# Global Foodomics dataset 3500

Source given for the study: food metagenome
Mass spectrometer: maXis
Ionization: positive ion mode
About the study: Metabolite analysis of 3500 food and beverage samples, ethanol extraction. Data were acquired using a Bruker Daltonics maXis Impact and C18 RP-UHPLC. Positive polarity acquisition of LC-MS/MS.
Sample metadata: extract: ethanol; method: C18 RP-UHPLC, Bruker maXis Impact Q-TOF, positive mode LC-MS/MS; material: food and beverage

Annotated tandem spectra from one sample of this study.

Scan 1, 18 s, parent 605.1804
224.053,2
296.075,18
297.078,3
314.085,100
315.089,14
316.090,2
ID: The ion is C22H34N2NaO16+.
Fragment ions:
- m/z 296.075 C11H15NNaO7+
- m/z 314.085 C11H17NNaO8+

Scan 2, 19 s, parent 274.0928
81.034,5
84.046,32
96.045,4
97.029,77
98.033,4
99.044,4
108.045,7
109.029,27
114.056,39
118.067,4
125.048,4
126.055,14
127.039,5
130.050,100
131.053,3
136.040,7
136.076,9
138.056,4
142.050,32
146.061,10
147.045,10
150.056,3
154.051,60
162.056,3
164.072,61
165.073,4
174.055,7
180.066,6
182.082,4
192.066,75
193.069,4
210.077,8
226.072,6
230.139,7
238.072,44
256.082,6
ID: Tentative composition C11H16NO7+.
Fragment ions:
- m/z 81.034 C5H5O+
- m/z 84.046 C4H6NO+
- m/z 97.029 C5H5O2+
- m/z 108.045 C6H6NO+
- m/z 109.029 C6H5O2+
- m/z 114.056 C5H8NO2+
- m/z 126.055 C6H8NO2+
- m/z 127.039 C6H7O3+
- m/z 130.050 C5H8NO3+
- m/z 136.040 C7H6NO2+
- m/z 136.076 C8H10NO+
- m/z 138.056 C7H8NO2+
- m/z 142.050 C6H8NO3+
- m/z 146.061 C9H8NO+
- m/z 147.045 C9H7O2+
- m/z 154.051 C7H8NO3+
- m/z 164.072 C9H10NO2+
- m/z 174.055 C10H8NO2+
- m/z 180.066 C9H10NO3+
- m/z 192.066 C10H10NO3+
- m/z 210.077 C10H12NO4+
- m/z 226.072 C10H12NO5+
- m/z 238.072 C11H12NO5+
- m/z 256.082 C11H14NO6+

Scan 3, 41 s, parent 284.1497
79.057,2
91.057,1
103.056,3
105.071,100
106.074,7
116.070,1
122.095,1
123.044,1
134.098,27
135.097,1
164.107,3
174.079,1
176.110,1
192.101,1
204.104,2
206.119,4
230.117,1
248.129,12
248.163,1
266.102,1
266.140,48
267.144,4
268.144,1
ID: Level 3: related to the [M+H]+ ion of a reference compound, OCC(O)C(O)C(O)CNCCc1ccccc1, with +CO (+27.9949 Da). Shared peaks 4, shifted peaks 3. Ion C14H22NO5+, neutral C14H21NO5.
Fragment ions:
- m/z 105.071 C8H9+
- m/z 134.098 C9H12N+
- m/z 164.107 C10H14NO+
- m/z 248.129 C14H18NO3+
- m/z 266.140 C14H20NO4+

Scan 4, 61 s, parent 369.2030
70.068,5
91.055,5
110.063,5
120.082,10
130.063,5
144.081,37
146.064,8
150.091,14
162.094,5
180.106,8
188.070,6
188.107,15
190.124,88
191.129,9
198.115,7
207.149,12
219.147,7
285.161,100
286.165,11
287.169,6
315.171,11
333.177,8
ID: Likely formula C18H28N2O6 ([M+H]+, ion C18H29N2O6+).
Possible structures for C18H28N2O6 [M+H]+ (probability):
- 19% O=C(Cc1ccccc1)NCCCCNCC(=O)C(O)C(O)C(O)CO (in silico)
- 81% none of these
Fragment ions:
- m/z 91.055 C7H7+
- m/z 120.082 C8H10N+
- m/z 144.081 C10H10N+
- m/z 150.091 C9H12NO+
- m/z 190.124 C12H16NO+
- m/z 207.149 C12H19N2O+
- m/z 285.161 C17H21N2O2+
- m/z 315.171 C18H23N2O3+

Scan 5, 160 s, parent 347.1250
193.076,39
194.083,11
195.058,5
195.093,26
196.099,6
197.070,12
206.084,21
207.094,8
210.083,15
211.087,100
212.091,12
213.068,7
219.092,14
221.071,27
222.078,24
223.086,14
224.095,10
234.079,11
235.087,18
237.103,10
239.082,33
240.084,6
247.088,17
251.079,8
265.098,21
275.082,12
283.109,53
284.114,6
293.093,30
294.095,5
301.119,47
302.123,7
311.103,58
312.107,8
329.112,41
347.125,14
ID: Likely formula C17H18N2O6 ([M+H]+, ion C17H19N2O6+).
Possible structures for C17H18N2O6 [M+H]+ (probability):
- 14% O=C(O)c1cc2c([nH]c3ccccc32)c(C(O)CC(O)C(O)CO)n1 (in silico)
- 86% none of these
Fragment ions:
- m/z 193.076 C13H9N2+
- m/z 195.093 C13H11N2+
- m/z 197.070 C9H11NO4+•
- m/z 206.084 C14H10N2+•
- m/z 211.087 C13H11N2O+
- m/z 213.068 C12H9N2O2+
- m/z 219.092 C15H11N2+
- m/z 221.071 C14H9N2O+
- m/z 222.078 C11H12NO4+
- m/z 223.086 C14H11N2O+
- m/z 224.095 C14H12N2O+•
- m/z 234.079 C15H10N2O+•
- m/z 235.087 C15H11N2O+
- m/z 237.103 C15H13N2O+
- m/z 239.082 C14H11N2O2+
- m/z 247.088 C16H11N2O+
- m/z 265.098 C16H13N2O2+
- m/z 275.082 C17H11N2O2+
- m/z 283.109 C16H15N2O3+
- m/z 293.093 C17H13N2O3+
- m/z 301.119 C16H17N2O4+
- m/z 311.103 C17H15N2O4+
- m/z 347.125 C17H19N2O6+ (precursor)

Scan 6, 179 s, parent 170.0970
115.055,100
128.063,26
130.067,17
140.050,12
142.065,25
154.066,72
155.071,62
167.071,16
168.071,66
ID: The ion is C12H12N+.
Fragment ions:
- m/z 115.055 C9H7+
- m/z 128.063 C10H8+•
- m/z 140.050 C10H6N+
- m/z 154.066 C11H8N+

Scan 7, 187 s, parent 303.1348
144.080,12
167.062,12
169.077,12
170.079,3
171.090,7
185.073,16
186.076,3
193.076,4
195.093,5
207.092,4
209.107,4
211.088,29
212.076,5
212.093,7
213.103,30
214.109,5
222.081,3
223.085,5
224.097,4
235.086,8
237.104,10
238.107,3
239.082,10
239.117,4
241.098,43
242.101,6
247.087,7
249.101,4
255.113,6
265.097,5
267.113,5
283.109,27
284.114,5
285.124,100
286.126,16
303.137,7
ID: Likely formula C16H18N2O4 ([M+H]+, ion C16H19N2O4+).
Fragment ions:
- m/z 167.062 C11H7N2+
- m/z 169.077 C11H9N2+
- m/z 195.093 C13H11N2+
- m/z 211.088 C13H11N2O+
- m/z 213.103 C13H13N2O+
- m/z 235.086 C15H11N2O+
- m/z 237.104 C15H13N2O+
- m/z 239.082 C14H11N2O2+
- m/z 241.098 C14H13N2O2+
- m/z 255.113 C15H15N2O2+
- m/z 267.113 C16H15N2O2+
- m/z 285.124 C16H17N2O3+
- m/z 303.137 C16H19N2O4+ (precursor)

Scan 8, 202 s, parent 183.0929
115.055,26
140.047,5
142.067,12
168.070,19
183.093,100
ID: The ion is C12H11N2+. Class: Harmala alkaloids.
Fragment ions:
- m/z 115.055 C9H7+
- m/z 142.067 C10H8N+
- m/z 168.070 C11H8N2+•
- m/z 183.093 C12H11N2+ (precursor)

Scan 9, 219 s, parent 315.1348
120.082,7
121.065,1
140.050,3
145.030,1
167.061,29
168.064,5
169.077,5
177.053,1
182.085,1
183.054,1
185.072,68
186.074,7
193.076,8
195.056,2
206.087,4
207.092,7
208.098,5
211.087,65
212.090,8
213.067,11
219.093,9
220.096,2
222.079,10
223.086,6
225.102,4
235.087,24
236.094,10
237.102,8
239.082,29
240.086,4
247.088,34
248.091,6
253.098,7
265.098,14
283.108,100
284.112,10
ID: Likely formula C17H18N2O4 ([M+H]+, ion C17H19N2O4+). Class: Harmala alkaloids.
Possible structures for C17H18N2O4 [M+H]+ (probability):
- 13% COC(CC(=O)c1nccc2c1[nH]c1ccccc12)C(O)CO (in silico)
- 87% none of these
Fragment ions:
- m/z 120.082 C8H10N+
- m/z 167.061 C11H7N2+
- m/z 169.077 C11H9N2+
- m/z 185.072 C11H9N2O+
- m/z 193.076 C13H9N2+
- m/z 207.092 C14H11N2+
- m/z 208.098 C11H14NO3+
- m/z 211.087 C13H11N2O+
- m/z 213.067 C12H9N2O2+
- m/z 219.093 C15H11N2+
- m/z 222.079 C14H10N2O+•
- m/z 223.086 C14H11N2O+
- m/z 235.087 C15H11N2O+
- m/z 237.102 C15H13N2O+
- m/z 239.082 C14H11N2O2+
- m/z 247.088 C16H11N2O+
- m/z 253.098 C15H13N2O2+
- m/z 265.098 C16H13N2O2+
- m/z 283.108 C16H15N2O3+

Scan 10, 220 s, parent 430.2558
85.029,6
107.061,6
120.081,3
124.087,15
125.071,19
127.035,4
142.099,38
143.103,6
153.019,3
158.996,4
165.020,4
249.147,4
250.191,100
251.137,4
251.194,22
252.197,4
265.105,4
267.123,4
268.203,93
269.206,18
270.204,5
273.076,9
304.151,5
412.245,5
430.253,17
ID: Likely formula C20H35N3O7 ([M+H]+, ion C20H36N3O7+). Class: Fatty Acyls.
Possible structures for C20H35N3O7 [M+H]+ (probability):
- 22% CCCCCCCC(=O)NC(COC1OC(CO)C(O)C(O)C1O)Cc1cnc[nH]1 (in silico)
- 78% none of these
Fragment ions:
- m/z 85.029 C4H5O2+
- m/z 107.061 C6H7N2+
- m/z 124.087 C6H10N3+
- m/z 125.071 C6H9N2O+
- m/z 142.099 C6H12N3O+
- m/z 249.147 C10H21N2O5+
- m/z 250.191 C14H24N3O+
- m/z 265.105 C9H17N2O7+
- m/z 267.123 C14H19O5+
- m/z 268.203 C14H26N3O2+
- m/z 304.151 C12H22N3O6+
- m/z 412.245 C20H34N3O6+
- m/z 430.253 C20H36N3O7+ (precursor)

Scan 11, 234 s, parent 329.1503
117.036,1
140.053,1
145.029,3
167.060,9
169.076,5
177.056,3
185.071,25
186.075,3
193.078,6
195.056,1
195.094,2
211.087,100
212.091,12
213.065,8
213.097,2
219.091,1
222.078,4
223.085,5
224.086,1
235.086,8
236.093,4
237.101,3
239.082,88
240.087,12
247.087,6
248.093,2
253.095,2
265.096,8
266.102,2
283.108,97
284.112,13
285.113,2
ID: Likely formula C18H20N2O4 ([M+H]+, ion C18H21N2O4+).
Possible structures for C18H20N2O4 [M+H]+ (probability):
- 12% CCOC(CC(=O)c1nccc2c1[nH]c1ccccc12)C(O)CO (in silico)
- 88% none of these
Fragment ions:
- m/z 167.060 C11H7N2+
- m/z 169.076 C11H9N2+
- m/z 211.087 C13H11N2O+
- m/z 235.086 C15H11N2O+
- m/z 239.082 C14H11N2O2+
- m/z 247.087 C16H11N2O+
- m/z 283.108 C16H15N2O3+

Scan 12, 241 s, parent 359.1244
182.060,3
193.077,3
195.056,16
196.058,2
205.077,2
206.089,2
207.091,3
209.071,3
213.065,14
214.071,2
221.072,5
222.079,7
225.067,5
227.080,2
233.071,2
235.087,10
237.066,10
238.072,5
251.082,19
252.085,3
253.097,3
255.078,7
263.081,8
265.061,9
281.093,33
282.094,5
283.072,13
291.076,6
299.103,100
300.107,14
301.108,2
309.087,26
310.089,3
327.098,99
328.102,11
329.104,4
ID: Likely formula C18H18N2O6 ([M+H]+, ion C18H19N2O6+).
Fragment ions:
- m/z 195.056 C12H7N2O+
- m/z 221.072 C14H9N2O+
- m/z 225.067 C13H9N2O2+
- m/z 235.087 C15H11N2O+
- m/z 237.066 C14H9N2O2+
- m/z 251.082 C15H11N2O2+
- m/z 255.078 C14H11N2O3+
- m/z 263.081 C16H11N2O2+
- m/z 265.061 C15H9N2O3+
- m/z 281.093 C16H13N2O3+
- m/z 283.072 C15H11N2O4+
- m/z 299.103 C16H15N2O4+
- m/z 309.087 C17H13N2O4+
- m/z 327.098 C17H15N2O5+

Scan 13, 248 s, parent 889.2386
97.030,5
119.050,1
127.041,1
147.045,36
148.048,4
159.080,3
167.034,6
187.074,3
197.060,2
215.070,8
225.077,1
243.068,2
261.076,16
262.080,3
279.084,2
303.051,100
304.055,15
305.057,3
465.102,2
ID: The ion is C41H45O22+. Class: Flavonoids.
Fragment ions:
- m/z 97.030 C5H5O2+
- m/z 147.045 C9H7O2+
- m/z 167.034 C8H7O4+
- m/z 215.070 C13H11O3+
- m/z 261.076 C14H13O5+
- m/z 303.051 C15H11O7+

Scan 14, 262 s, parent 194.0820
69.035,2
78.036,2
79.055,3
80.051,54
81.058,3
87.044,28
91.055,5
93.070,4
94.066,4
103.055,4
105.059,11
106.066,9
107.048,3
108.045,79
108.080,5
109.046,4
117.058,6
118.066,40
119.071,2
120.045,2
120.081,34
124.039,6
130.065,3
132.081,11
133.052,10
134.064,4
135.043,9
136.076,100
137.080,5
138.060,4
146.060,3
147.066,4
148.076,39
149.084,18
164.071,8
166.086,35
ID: The ion is C10H12NO3+.
Fragment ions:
- m/z 87.044 C4H7O2+
- m/z 91.055 C7H7+
- m/z 94.066 C6H8N+
- m/z 103.055 C8H7+
- m/z 106.066 C7H8N+
- m/z 108.045 C6H6NO+
- m/z 108.080 C7H10N+
- m/z 118.066 C8H8N+
- m/z 120.081 C8H10N+
- m/z 124.039 C6H6NO2+
- m/z 132.081 C9H10N+
- m/z 136.076 C8H10NO+
- m/z 148.076 C9H10NO+
- m/z 149.084 C9H11NO+•
- m/z 164.071 C9H10NO2+
- m/z 166.086 C9H12NO2+

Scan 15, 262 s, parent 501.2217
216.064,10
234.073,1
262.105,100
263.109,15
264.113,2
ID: The ion is C24H34N2NaO8+.
Fragment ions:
- m/z 216.064 C10H11NNaO3+
- m/z 262.105 C12H17NNaO4+

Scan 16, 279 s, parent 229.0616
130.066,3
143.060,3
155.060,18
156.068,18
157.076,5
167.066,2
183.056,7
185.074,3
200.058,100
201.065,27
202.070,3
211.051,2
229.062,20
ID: Likely formula C12H8N2O3 ([M+H]+, ion C12H9N2O3+).
Fragment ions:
- m/z 157.076 C10H9N2+
- m/z 183.056 C11H7N2O+
- m/z 200.058 C11H8N2O2+•
- m/z 229.062 C12H9N2O3+ (precursor)

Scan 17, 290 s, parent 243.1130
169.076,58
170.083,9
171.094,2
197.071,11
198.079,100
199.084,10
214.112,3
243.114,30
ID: Likely formula C14H14N2O2 ([M+H]+, ion C14H15N2O2+).
Possible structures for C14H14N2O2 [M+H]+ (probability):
- 38% 2-[(1-methyl-9H-pyrido[3,4-b]indol-7-yl)oxy]ethanol, Cc1nccc2c1[nH]c1cc(OCCO)ccc12
- 7% 6-methoxy harmine, COc1cc2[nH]c3c(C)nccc3c2cc1OC
- 55% none of these
Fragment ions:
- m/z 169.076 C11H9N2+
- m/z 197.071 C12H9N2O+
- m/z 198.079 C12H10N2O+•
- m/z 243.114 C14H15N2O2+ (precursor)

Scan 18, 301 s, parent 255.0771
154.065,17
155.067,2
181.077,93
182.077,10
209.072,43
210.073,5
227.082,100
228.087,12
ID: Likely formula C14H10N2O3 ([M+H]+, ion C14H11N2O3+).
Possible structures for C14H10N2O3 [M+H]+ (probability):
- 15% 9H-Pyrido(3,4-b)indole-3-carboxylic acid, 1-acetyl-, CC(=O)c1nc(C(=O)O)cc2c1[nH]c1ccccc12
- 10% O=C(O)c1cc2c([nH]c3ccccc32)c(C=CO)n1 (in silico)
- 75% none of these
Fragment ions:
- m/z 154.065 C11H8N+
- m/z 181.077 C12H9N2+
- m/z 209.072 C13H9N2O+
- m/z 227.082 C13H11N2O2+
